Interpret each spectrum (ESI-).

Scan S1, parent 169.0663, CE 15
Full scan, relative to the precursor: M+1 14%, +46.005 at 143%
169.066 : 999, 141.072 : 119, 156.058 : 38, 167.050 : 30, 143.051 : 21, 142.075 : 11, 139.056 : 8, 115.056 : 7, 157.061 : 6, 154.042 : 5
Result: Composition C12H9O-; not identified further. Possibly formed in the source. Estimated probability 1.00. Retention 3.9 min.
Annotated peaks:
115.056 = C9H7-
139.056 = C11H7-
141.072 = C11H9-
143.051 = C10H7O-
169.066 = C12H9O- precursor

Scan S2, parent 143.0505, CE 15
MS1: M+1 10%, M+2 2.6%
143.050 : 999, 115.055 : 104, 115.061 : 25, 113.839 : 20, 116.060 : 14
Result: Composition C10H7O-; not identified further. Possibly formed in the source. Estimated probability 1.00. Retention 4.0 min.
Annotated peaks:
115.055 = C9H7-
143.050 = C10H7O- precursor

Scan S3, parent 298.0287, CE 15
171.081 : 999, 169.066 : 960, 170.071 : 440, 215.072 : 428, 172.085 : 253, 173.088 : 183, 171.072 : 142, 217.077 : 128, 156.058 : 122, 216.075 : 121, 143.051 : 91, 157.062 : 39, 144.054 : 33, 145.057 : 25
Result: No annotation. Retention 4.0 min.

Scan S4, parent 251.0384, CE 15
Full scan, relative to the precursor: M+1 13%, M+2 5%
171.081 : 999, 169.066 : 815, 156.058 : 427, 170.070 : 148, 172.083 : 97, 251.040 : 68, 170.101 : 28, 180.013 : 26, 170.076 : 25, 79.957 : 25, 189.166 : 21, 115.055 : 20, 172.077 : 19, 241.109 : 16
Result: Formula only (level 4): C12H12O4S, [M-H]-. Retention 4.0 min.
Annotated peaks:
169.066 = C12H9O-
171.081 = C12H11O-
251.040 = C12H11O4S- precursor

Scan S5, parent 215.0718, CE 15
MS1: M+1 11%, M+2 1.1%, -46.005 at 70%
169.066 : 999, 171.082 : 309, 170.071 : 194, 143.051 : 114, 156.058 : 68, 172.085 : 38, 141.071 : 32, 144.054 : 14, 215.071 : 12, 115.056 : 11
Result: Composition C13H11O3-; not identified further. Possibly formed in the source. Estimated probability 1.00. Retention 3.9 min.
Annotated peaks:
143.051 = C10H7O-
169.066 = C12H9O-
171.082 = C12H11O-
215.071 = C13H11O3- precursor

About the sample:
MS platform: Waters SYNAPT G2-S
